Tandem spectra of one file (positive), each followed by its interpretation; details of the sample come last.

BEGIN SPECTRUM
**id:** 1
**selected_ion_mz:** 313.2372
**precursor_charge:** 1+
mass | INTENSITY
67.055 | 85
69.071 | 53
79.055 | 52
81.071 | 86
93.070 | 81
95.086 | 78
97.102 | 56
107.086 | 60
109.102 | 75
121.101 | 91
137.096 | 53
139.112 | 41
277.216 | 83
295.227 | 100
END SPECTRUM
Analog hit: FA 18:2;O3 | [M+H-H2O]+ | delta +2.0157 | +H2. Ion formula C18H33O4+. Reads as two more hydrogens (a reduced form). The scaffold is a hypothesis. Observed at 205 s.
Assigned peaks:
  295.227 C18H31O3+ loss of H2O
  277.216 C18H29O2+ loss of 2 H2O
  139.112 C9H15O+
  137.096 C9H13O+
  109.102 C8H13+
  107.086 C8H11+
  97.102 C7H13+
  95.086 C7H11+
  93.070 C7H9+
  81.071 C6H9+
  79.055 C6H7+
  69.071 C5H9+
  67.055 C5H7+

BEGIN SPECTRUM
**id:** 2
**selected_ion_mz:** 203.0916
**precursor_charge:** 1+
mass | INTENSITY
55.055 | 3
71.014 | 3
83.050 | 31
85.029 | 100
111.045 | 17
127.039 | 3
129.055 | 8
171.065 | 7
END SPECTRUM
The ion is C9H15O5+. Possibly formed in the source. (p = 0.96). Observed at 222 s.
Assigned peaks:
  171.065 C8H11O4+ loss of CH4O
  129.055 C6H9O3+ loss of C3H6O2
  111.045 C6H7O2+ loss of C3H8O3
  85.029 C4H5O2+
  83.050 C5H7O+

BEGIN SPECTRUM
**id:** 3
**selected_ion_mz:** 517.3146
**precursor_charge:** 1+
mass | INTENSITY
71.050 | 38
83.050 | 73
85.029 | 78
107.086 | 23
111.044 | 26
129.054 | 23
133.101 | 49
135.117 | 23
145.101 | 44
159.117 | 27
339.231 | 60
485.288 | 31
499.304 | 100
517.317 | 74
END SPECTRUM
The ion is C30H45O7+. (p = 1.00). Observed at 183 s.
Assigned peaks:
  517.317 C30H45O7+ precursor
  499.304 C30H43O6+ loss of H2O
  485.288 C29H41O6+ loss of CH4O
  339.231 C23H31O2+
  159.117 C12H15+
  129.054 C6H9O3+
  111.044 C6H7O2+
  107.086 C8H11+
  85.029 C4H5O2+
  83.050 C5H7O+
  71.050 C4H7O+

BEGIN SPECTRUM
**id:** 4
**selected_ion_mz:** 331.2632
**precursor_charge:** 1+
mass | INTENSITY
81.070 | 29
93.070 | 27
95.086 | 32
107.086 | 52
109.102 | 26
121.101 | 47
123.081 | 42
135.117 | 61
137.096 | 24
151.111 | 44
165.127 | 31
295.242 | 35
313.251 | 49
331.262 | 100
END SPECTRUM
The ion is C22H35O2+. (p = 1.00). Observed at 250 s.
Ranked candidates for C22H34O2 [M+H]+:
  CC1=C2CC3CC4(CCCC4)C(CCCCO)C2(CC1=O)C3(C)C, p=0.06
  23,24-dinor-9,10-seco-5,7,10(19)-cholatrien-3,22-diol, C=C1CCC(O)CC1=CC=C1CCCC2(C)C1CCC2C(C)CO, p=0.05
  CC=C1CCC(O)CC1=CC=C1CCCC2(C)C1CCC2C(C)O, p=0.04
  not listed, p=0.85
Assigned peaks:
  331.262 C22H35O2+ precursor
  295.242 C22H31+ loss of 2 H2O
  165.127 C11H17O+
  151.111 C10H15O+
  137.096 C9H13O+
  123.081 C8H11O+
  109.102 C8H13+
  107.086 C8H11+
  95.086 C7H11+
  93.070 C7H9+
  81.070 C6H9+

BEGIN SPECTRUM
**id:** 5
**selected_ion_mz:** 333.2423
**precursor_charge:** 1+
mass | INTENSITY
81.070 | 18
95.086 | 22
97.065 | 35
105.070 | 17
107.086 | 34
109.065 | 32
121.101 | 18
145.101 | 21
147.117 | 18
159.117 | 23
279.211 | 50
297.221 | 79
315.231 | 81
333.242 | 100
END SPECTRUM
Ion C21H33O3+, likely [M+H]+ of C21H32O3; structure open. (p = 0.82). Observed at 196 s.
Ranked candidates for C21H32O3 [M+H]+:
  CC(O)C1CCC2C3CC=C4CC(=O)CCC4(C)C3C(O)CC12C, p=0.41
  C=C1CCC(O)CC1=CC=C1CC(O)CC2(C)C1CCC2C(C)O, p=0.08
  5beta-dihydrodeoxycorticosterone, CC12CCC(=O)CC1CCC1C2CCC2(C)C(C(=O)CO)CCC12, p=0.05
  CC1CC2=CC(=O)CCC2(C)C2C(O)CC3(C)C(CCC3(C)O)C12, p=0.05
  not listed, p=0.41
Assigned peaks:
  333.242 C21H33O3+ precursor
  315.231 C21H31O2+ loss of H2O
  297.221 C21H29O+ loss of 2 H2O
  279.211 C21H27+ loss of 3 H2O
  159.117 C12H15+
  109.065 C7H9O+
  107.086 C8H11+
  105.070 C8H9+
  97.065 C6H9O+
  95.086 C7H11+
  81.070 C6H9+

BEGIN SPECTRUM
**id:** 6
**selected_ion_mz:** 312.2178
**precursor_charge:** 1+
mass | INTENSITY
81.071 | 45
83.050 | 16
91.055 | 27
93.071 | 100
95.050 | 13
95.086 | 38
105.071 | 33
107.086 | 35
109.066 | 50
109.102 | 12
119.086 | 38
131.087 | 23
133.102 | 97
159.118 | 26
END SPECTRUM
Ion C17H30NO4+, likely [M+NH4]+ of C17H26O4; structure open. (p = 0.92). Observed at 214 s.
Assigned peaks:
  159.118 C12H15+
  131.087 C10H11+
  119.086 C9H11+
  109.102 C8H13+
  109.066 C7H9O+
  107.086 C8H11+
  105.071 C8H9+
  95.086 C7H11+
  95.050 C6H7O+
  93.071 C7H9+
  91.055 C7H7+
  83.050 C5H7O+
  81.071 C6H9+

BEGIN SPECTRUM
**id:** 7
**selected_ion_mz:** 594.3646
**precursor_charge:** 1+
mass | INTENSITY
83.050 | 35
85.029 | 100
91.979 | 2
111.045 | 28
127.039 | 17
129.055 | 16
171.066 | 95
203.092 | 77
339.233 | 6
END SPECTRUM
Cerberin, C32H48O9, [M+NH4]+, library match (level 2). SMILES C1CC2(C)C(CCC3C2CCC2(C)C(C4=CC(=O)OC4)CCC32O)CC1OC1OC(C)C(O)C(OC)C1OC(C)=O Isomers are not excluded. Observed at 221 s.
Assigned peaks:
  339.233 C23H31O2+
  203.092 C9H15O5+
  171.066 C8H11O4+
  129.055 C6H9O3+
  127.039 C6H7O3+
  111.045 C6H7O2+
  85.029 C4H5O2+
  83.050 C5H7O+

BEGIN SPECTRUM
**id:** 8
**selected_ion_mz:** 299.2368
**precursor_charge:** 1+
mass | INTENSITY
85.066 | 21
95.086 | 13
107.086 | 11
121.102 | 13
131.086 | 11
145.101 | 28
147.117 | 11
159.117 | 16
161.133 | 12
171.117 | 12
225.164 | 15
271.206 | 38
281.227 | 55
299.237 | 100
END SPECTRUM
The ion is C21H31O+. Class: Steroids and steroid derivatives. (p = 1.00). Observed at 203 s.
Assigned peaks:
  299.237 C21H31O+ precursor
  281.227 C21H29+ loss of H2O
  271.206 C19H27O+ loss of C2H4
  225.164 C17H21+ loss of C4H10O
  171.117 C13H15+
  161.133 C12H17+
  159.117 C12H15+
  131.086 C10H11+
  107.086 C8H11+
  95.086 C7H11+
  85.066 C5H9O+

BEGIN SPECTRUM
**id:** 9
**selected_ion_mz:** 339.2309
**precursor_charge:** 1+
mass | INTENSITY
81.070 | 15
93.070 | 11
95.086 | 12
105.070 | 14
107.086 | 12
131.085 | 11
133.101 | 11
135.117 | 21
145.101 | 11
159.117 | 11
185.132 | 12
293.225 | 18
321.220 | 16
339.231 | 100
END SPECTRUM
The ion is C23H31O2+. Class: Steroids and steroid derivatives. Possibly formed in the source. (p = 0.98) May be an in-source fragment of scan 3. Observed at 183 s.
Assigned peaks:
  339.231 C23H31O2+ precursor
  321.220 C23H29O+ loss of H2O
  293.225 C22H29+ loss of CH2O2
  185.132 C14H17+
  159.117 C12H15+
  131.085 C10H11+
  107.086 C8H11+
  105.070 C8H9+
  95.086 C7H11+
  93.070 C7H9+
  81.070 C6H9+

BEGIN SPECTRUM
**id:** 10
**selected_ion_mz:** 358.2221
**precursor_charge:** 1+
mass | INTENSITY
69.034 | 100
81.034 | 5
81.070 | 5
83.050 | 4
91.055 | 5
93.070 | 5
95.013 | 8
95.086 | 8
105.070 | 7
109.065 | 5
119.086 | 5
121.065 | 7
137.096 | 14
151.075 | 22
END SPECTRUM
Ion C18H32NO6+, likely [M+NH4]+ of C18H28O6; structure open. (p = 0.93). Observed at 182 s.
Assigned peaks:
  151.075 C9H11O2+
  137.096 C9H13O+
  121.065 C8H9O+
  119.086 C9H11+
  109.065 C7H9O+
  105.070 C8H9+
  95.086 C7H11+
  95.013 C5H3O2+
  93.070 C7H9+
  91.055 C7H7+
  83.050 C5H7O+
  81.070 C6H9+
  81.034 C5H5O+
  69.034 C4H5O+

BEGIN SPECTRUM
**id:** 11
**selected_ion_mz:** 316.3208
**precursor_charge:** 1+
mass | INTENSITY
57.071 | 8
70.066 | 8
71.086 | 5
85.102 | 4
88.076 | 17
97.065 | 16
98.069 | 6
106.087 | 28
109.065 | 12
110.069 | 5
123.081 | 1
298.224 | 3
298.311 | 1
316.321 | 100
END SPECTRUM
The ion is C19H42NO2+. (p = 0.99). Observed at 248 s.
Assigned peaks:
  316.321 C19H42NO2+ precursor
  97.065 C6H9O+
  85.102 C6H13+
  71.086 C5H11+
  57.071 C4H9+

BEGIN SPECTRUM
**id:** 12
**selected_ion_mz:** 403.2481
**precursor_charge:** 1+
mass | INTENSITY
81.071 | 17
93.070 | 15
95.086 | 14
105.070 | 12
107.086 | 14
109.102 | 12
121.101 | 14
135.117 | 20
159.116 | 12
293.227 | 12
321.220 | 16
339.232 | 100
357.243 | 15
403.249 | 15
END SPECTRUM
The ion is C24H35O5+. (p = 1.00). Observed at 236 s.
Assigned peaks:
  403.249 C24H35O5+ precursor
  357.243 C23H33O3+ loss of CH2O2
  339.232 C23H31O2+ loss of CH2O2 + H2O
  293.227 C22H29+
  159.116 C12H15+
  109.102 C8H13+
  107.086 C8H11+
  105.070 C8H9+
  95.086 C7H11+
  93.070 C7H9+
  81.071 C6H9+

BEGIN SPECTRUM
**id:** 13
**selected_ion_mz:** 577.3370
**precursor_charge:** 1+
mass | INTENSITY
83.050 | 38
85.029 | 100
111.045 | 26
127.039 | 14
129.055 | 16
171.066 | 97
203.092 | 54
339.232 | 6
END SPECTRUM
Ion C32H49O9+, likely [M+H]+ of C32H48O9; structure open. (p = 0.79). Observed at 222 s.
Ranked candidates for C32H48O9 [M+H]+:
  Cerberin, COC1C(O)C(C)OC(OC2CCC3(C)C(CCC4C3CCC3(C)C(C5=CC(=O)OC5)CCC43O)C2)C1OC(C)=O, p=0.26
  COC1C(O)C(OC2CCC3(C)C(CCC4C3CCC3(C)C(C5=CC(=O)OC5)CCC43O)C2)OC(C)C1OC(C)=O, p=0.04
  not listed, p=0.70
Assigned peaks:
  339.232 C23H31O2+
  203.092 C9H15O5+
  171.066 C8H11O4+
  129.055 C6H9O3+
  127.039 C6H7O3+
  111.045 C6H7O2+
  85.029 C4H5O2+
  83.050 C5H7O+

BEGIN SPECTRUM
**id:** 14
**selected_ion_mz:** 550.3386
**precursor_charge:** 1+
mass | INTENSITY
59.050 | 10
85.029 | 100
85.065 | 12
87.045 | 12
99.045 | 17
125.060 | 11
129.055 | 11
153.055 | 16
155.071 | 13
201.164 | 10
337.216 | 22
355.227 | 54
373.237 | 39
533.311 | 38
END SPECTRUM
Ion C30H48NO8+, likely [M+NH4]+ of C30H44O8; structure open. (p = 0.99). Observed at 180 s.
Ranked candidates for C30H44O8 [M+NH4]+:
  Cardenolide B-1, COC1C(O)C(C)OC(OC2CCC3(C)C(CCC45OC46CCC(C4=CC(=O)OC4)C6(C)CCC35)C2)C1O, p=0.17
  COC1C(O)C(C)OC(OC2CCC3(C)C(CCC4C3CCC3(C)C(C5=CC(=O)OC5)=CCC43O)C2)C1O, p=0.09
  not listed, p=0.74
Assigned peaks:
  533.311 C30H45O8+ loss of NH3
  373.237 C23H33O4+
  355.227 C23H31O3+
  201.164 C15H21+
  155.071 C8H11O3+
  153.055 C8H9O3+
  129.055 C6H9O3+
  125.060 C7H9O2+
  99.045 C5H7O2+
  87.045 C4H7O2+
  85.065 C5H9O+
  85.029 C4H5O2+
  59.050 C3H7O+

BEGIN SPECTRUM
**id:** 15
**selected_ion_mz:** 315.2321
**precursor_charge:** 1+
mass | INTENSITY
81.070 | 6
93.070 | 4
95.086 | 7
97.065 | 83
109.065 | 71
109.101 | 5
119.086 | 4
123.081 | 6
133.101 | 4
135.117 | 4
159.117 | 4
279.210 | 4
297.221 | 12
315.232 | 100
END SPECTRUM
Level 2: progesterone | C21H30O2 | [M+H]+ | CC(=O)C1CCC2C3CCC4=CC(=O)CCC4(C)C3CCC12C Could also be CC(=O)C1CCC2C3CC=C4CC(=O)CCC4(C)C3CCC12C. Belongs to Lipids and lipid-like molecules / Steroids and steroid derivatives. Observed at 249 s.
Assigned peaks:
  315.232 C21H31O2+ precursor
  297.221 C21H29O+ loss of H2O
  159.117 C12H15+
  123.081 C8H11O+
  119.086 C9H11+
  109.065 C7H9O+
  97.065 C6H9O+
  95.086 C7H11+
  93.070 C7H9+
  81.070 C6H9+

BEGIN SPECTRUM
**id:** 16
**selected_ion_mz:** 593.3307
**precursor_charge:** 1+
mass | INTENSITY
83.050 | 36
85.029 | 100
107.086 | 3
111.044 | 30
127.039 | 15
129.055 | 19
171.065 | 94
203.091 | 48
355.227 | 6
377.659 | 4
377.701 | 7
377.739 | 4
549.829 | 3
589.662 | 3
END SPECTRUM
Ion C32H49O10+, likely [M+H]+ of C32H48O10; structure open. Class: Steroids and steroid derivatives. (p = 0.98). Observed at 211 s.
Ranked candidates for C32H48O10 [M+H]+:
  COC1C(O)C(C)OC(OC2CCC3(C)C(CCC4C3CCC35COC6(COC(=O)C6)C3CCC45O)C2)C1OC(C)=O, p=0.05
  COC1C(O)C(C)OC(OC2CCC3(C)C(CCC4C3CCC3(C)C(C5=CC(=O)OC5)C(O)CC43O)C2)C1OC(C)=O (in silico), p=0.05
  not listed, p=0.90
Assigned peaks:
  355.227 C23H31O3+
  203.091 C9H15O5+
  171.065 C8H11O4+
  129.055 C6H9O3+
  127.039 C6H7O3+
  111.044 C6H7O2+
  85.029 C4H5O2+
  83.050 C5H7O+

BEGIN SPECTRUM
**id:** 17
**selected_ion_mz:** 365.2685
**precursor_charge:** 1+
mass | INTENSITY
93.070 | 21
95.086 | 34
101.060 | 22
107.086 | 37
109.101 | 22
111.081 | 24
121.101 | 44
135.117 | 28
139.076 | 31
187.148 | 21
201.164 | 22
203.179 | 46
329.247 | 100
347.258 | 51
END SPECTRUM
The ion is C22H37O4+. (p = 0.98). Observed at 176 s.
Assigned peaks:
  347.258 C22H35O3+ loss of H2O
  329.247 C22H33O2+ loss of 2 H2O
  203.179 C15H23+
  201.164 C15H21+
  187.148 C14H19+
  139.076 C8H11O2+
  111.081 C7H11O+
  109.101 C8H13+
  107.086 C8H11+
  101.060 C5H9O2+
  95.086 C7H11+
  93.070 C7H9+

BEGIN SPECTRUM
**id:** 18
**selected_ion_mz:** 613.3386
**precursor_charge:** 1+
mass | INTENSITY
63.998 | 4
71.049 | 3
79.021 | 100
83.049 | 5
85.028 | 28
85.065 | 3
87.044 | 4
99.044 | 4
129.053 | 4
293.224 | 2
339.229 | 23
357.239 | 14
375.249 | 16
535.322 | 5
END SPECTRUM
No annotation. Observed at 187 s.

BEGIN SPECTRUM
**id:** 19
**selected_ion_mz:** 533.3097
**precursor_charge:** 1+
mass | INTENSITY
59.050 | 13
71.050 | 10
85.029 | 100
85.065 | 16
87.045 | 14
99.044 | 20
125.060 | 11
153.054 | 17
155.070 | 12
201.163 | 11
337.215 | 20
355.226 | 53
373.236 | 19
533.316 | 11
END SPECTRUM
Ion C30H45O8+, likely [M+H]+ of C30H44O8; structure open. (p = 0.91). Observed at 179 s.
Assigned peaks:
  533.316 C30H45O8+ precursor
  373.236 C23H33O4+
  355.226 C23H31O3+
  337.215 C23H29O2+
  201.163 C15H21+
  155.070 C8H11O3+
  153.054 C8H9O3+
  125.060 C7H9O2+
  99.044 C5H7O2+
  87.045 C4H7O2+
  85.065 C5H9O+
  85.029 C4H5O2+
  71.050 C4H7O+
  59.050 C3H7O+

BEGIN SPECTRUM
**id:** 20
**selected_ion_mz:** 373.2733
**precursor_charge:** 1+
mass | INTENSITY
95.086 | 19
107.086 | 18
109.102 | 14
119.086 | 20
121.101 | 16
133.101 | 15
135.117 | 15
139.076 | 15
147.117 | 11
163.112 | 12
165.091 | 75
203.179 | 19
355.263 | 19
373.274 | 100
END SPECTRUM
The ion is C24H37O3+. (p = 1.00). Observed at 224 s.
Ranked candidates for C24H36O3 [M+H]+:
  Chermesin A, CC1=CC(=O)C(C)=C2OC3(CC12C)C(C)CCC1C(C)(C)C(O)CCC13C, p=0.29
  COC1=C2CCC3C4(C)CCC(O)C(C)(C)C4CCC3(C)C2(C)C=CC1=O, p=0.05
  CC1=CCC(C(C)C)C2C1OC1=C(C(=O)C(C)(C)C(=O)C1(C)C)C2C(C)C, p=0.04
  not listed, p=0.62
Assigned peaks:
  373.274 C24H37O3+ precursor
  355.263 C24H35O2+ loss of H2O
  203.179 C15H23+
  165.091 C10H13O2+
  163.112 C11H15O+
  139.076 C8H11O2+
  119.086 C9H11+
  109.102 C8H13+
  107.086 C8H11+
  95.086 C7H11+

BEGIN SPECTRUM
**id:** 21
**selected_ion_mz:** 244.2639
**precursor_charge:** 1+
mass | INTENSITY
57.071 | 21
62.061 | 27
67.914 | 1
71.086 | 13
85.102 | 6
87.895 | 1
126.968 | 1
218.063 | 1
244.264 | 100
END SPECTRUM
Ion C15H34NO+, likely [M+H]+ of C15H33NO; structure open. (p = 0.99). Observed at 215 s.
Ranked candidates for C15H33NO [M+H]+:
  2-(tridecan-2-ylamino)ethanol, CCCCCCCCCCCC(C)NCCO, p=0.16
  not listed, p=0.84
Assigned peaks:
  244.264 C15H34NO+ precursor
  85.102 C6H13+
  71.086 C5H11+
  62.061 C2H8NO+
  57.071 C4H9+

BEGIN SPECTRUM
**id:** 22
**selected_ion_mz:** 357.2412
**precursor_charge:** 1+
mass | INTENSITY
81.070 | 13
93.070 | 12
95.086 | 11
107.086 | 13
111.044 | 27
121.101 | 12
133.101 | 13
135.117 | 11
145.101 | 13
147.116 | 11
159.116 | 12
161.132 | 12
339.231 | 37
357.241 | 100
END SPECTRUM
Level 3: related to the [M+H]+ ion of 9-acetyl-17-hydroxy-10,14-dimethyl-20-oxahexacyclo[11.9.0.0<2,10>.0<4,9>.0<14, 19>.0<19,21>]docosane, CC(=O)C12CCCCC1CC1C3CC4OC45CC(O)CCC5(C)C3CCC12C, with -C2H6 (-30.0470 Da). Formula C23H32O3, [M+H]+. Treat the relationship as a lead only. Observed at 183 s.
Assigned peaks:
  357.241 C23H33O3+ precursor
  339.231 C23H31O2+ loss of H2O
  161.132 C12H17+
  159.116 C12H15+
  107.086 C8H11+
  95.086 C7H11+
  93.070 C7H9+
  81.070 C6H9+

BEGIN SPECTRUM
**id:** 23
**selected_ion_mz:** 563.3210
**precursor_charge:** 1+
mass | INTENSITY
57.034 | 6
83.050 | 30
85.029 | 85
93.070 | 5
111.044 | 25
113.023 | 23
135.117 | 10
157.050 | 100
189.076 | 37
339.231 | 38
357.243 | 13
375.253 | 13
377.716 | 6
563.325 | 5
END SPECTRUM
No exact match. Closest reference: Cerberin, COC1C(O)C(C)OC(OC2CCC3(C)C(CCC4C3CCC3(C)C(C5=CC(=O)OC5)CCC43O)C2)C1OC(C)=O ([M+H]+ 577.3371), shifted by -14.0157 (-CH2). Ion C31H47O9+, neutral C31H46O9. Likely change: one CH2 fewer (demethylated form or lower homolog). Treat the relationship as a lead only. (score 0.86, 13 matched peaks). Observed at 217 s.
Assigned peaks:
  563.325 C31H47O9+ precursor
  339.231 C23H31O2+
  189.076 C8H13O5+
  157.050 C7H9O4+
  113.023 C5H5O3+
  111.044 C6H7O2+
  93.070 C7H9+
  85.029 C4H5O2+
  83.050 C5H7O+
  57.034 C3H5O+

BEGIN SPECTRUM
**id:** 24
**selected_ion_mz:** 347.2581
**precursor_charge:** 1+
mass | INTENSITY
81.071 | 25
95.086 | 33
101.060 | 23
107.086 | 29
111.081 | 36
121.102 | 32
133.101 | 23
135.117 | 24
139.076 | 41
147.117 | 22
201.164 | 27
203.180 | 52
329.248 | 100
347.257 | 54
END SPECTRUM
The ion is C22H35O3+. (p = 1.00). Observed at 177 s.
Assigned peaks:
  347.257 C22H35O3+ precursor
  329.248 C22H33O2+ loss of H2O
  203.180 C15H23+
  201.164 C15H21+
  139.076 C8H11O2+
  111.081 C7H11O+
  107.086 C8H11+
  101.060 C5H9O2+
  95.086 C7H11+
  81.071 C6H9+

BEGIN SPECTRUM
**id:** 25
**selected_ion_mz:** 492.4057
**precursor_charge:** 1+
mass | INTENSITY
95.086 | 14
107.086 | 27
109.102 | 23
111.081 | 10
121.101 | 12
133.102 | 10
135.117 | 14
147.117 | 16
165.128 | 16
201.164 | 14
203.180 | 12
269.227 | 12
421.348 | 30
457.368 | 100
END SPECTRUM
Ion C30H54NO4+, likely [M+NH4]+ of C30H50O4; structure open. (p = 0.99). Observed at 245 s.
Assigned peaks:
  457.368 C30H49O3+ loss of H2O + NH3
  421.348 C30H45O+ loss of H9NO3
  269.227 C20H29+
  203.180 C15H23+
  201.164 C15H21+
  165.128 C11H17O+
  111.081 C7H11O+
  109.102 C8H13+
  107.086 C8H11+
  95.086 C7H11+

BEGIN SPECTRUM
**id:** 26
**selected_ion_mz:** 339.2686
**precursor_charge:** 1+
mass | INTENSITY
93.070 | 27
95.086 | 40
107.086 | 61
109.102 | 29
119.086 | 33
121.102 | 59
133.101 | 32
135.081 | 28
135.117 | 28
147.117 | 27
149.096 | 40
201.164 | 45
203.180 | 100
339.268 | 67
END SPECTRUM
Tentative composition C24H35O+. (p = 0.69). Observed at 204 s.
Assigned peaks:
  339.268 C24H35O+ precursor
  203.180 C15H23+
  201.164 C15H21+
  149.096 C10H13O+
  135.081 C9H11O+
  119.086 C9H11+
  109.102 C8H13+
  107.086 C8H11+
  95.086 C7H11+
  93.070 C7H9+

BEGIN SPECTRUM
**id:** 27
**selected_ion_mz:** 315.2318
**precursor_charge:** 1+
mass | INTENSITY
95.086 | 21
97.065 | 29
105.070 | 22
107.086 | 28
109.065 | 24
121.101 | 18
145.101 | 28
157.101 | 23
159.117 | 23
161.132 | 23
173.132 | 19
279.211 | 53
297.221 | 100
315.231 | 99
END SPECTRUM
The ion is C21H31O2+. Class: Steroids and steroid derivatives. (p = 1.00). Observed at 195 s.
Assigned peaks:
  315.231 C21H31O2+ precursor
  297.221 C21H29O+ loss of H2O
  279.211 C21H27+ loss of 2 H2O
  173.132 C13H17+
  161.132 C12H17+
  159.117 C12H15+
  157.101 C12H13+
  109.065 C7H9O+
  107.086 C8H11+
  105.070 C8H9+
  97.065 C6H9O+
  95.086 C7H11+

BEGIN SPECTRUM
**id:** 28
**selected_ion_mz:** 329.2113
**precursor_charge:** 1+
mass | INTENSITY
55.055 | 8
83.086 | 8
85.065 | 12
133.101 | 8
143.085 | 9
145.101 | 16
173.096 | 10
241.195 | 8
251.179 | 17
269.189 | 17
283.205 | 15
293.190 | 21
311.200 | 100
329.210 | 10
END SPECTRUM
The ion is C21H29O3+. (p = 1.00). Observed at 250 s.
Assigned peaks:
  329.210 C21H29O3+ precursor
  311.200 C21H27O2+ loss of H2O
  293.190 C21H25O+ loss of 2 H2O
  283.205 C20H27O+ loss of CH2O2
  269.189 C19H25O+ loss of C2H4O2
  251.179 C19H23+ loss of C2H6O3
  241.195 C18H25+ loss of C3H4O3
  173.096 C12H13O+
  143.085 C11H11+
  85.065 C5H9O+
  83.086 C6H11+
  55.055 C4H7+

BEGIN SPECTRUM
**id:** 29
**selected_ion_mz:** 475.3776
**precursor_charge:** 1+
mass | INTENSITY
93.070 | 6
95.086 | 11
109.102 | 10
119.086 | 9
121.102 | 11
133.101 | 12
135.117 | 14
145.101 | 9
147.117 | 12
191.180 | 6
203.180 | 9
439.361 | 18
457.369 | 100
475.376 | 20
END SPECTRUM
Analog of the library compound (C=C(C)C1CCC2(C)C(CCC3C4(C)CCC(C)(C)C(O)C4CCC32C)C1(C)CCC(=O)O); mass difference +15.9949, +O. Formula C30H50O4, [M+H]+. The formula is firmer than the structure. Observed at 218 s.
Assigned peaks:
  475.376 C30H51O4+ precursor
  457.369 C30H49O3+ loss of H2O
  439.361 C30H47O2+ loss of 2 H2O
  191.180 C14H23+
  119.086 C9H11+
  109.102 C8H13+
  95.086 C7H11+
  93.070 C7H9+

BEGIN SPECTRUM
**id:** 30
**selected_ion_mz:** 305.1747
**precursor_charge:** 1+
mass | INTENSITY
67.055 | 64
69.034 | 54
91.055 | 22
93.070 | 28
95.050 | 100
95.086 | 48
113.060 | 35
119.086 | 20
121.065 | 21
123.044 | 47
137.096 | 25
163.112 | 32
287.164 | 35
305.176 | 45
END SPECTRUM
The ion is C18H25O4+. (p = 1.00). Observed at 196 s.
Assigned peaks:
  305.176 C18H25O4+ precursor
  287.164 C18H23O3+ loss of H2O
  163.112 C11H15O+
  137.096 C9H13O+
  123.044 C7H7O2+
  121.065 C8H9O+
  119.086 C9H11+
  113.060 C6H9O2+
  95.086 C7H11+
  95.050 C6H7O+
  93.070 C7H9+
  91.055 C7H7+
  69.034 C4H5O+
  67.055 C5H7+

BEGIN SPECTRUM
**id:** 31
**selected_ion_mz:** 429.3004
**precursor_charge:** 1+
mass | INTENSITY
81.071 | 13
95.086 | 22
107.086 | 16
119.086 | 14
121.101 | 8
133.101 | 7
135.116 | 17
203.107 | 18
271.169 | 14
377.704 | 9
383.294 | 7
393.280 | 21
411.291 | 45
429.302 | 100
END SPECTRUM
The ion is C27H41O4+. (p = 0.99). Observed at 231 s.
Assigned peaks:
  429.302 C27H41O4+ precursor
  411.291 C27H39O3+ loss of H2O
  393.280 C27H37O2+ loss of 2 H2O
  383.294 C26H39O2+ loss of CH2O2
  271.169 C18H23O2+
  203.107 C13H15O2+
  119.086 C9H11+
  107.086 C8H11+
  95.086 C7H11+
  81.071 C6H9+

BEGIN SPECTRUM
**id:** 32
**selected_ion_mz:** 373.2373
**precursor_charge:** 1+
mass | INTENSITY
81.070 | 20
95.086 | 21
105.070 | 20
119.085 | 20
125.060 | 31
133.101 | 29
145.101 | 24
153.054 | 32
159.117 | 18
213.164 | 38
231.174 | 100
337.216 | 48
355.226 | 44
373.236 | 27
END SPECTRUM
The ion is C23H33O4+. (p = 1.00). Observed at 216 s.
Assigned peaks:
  373.236 C23H33O4+ precursor
  355.226 C23H31O3+ loss of H2O
  337.216 C23H29O2+ loss of 2 H2O
  231.174 C16H23O+
  213.164 C16H21+
  159.117 C12H15+
  153.054 C8H9O3+
  125.060 C7H9O2+
  119.085 C9H11+
  105.070 C8H9+
  95.086 C7H11+
  81.070 C6H9+

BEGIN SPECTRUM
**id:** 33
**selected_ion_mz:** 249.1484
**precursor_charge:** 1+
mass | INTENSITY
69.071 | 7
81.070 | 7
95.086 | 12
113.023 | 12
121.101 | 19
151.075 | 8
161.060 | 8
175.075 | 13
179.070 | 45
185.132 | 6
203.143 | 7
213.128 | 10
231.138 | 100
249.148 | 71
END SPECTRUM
Level 3: related to the [M+H]+ ion of 9a-hydroxy-3,4a,5-trimethyl-5,6,7,8,8a,9-hexahydro-4H-benzo[f][1]benzofuran-2-one, CC1=C2CC3(C)C(C)CCCC3CC2(O)OC1=O, with -H2 (-2.0157 Da). That gives C15H20O3 ([M+H]+). Treat the relationship as a lead only. Observed at 232 s.
Assigned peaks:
  249.148 C15H21O3+ precursor
  231.138 C15H19O2+ loss of H2O
  213.128 C15H17O+ loss of 2 H2O
  203.143 C14H19O+ loss of CH2O2
  185.132 C14H17+ loss of CH2O2 + H2O
  175.075 C11H11O2+ loss of C4H10O
  161.060 C10H9O2+ loss of C5H12O
  151.075 C9H11O2+ loss of C6H10O
  95.086 C7H11+
  81.070 C6H9+
  69.071 C5H9+

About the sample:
Organism: Cerbera manghas
Mass spectrometer: Q Exactive
Study design: A toy ecometabolomics dataset of leaf extracts from many tropical plant species, each species sampled once or twice. It was built for a workshop on synthesising plant metabolomics with biodiversity and ecology. There is no treatment contrast.
Sample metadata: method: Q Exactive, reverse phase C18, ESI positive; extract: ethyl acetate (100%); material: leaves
Data set: sdiv ecometabolomics toydataset
Accession: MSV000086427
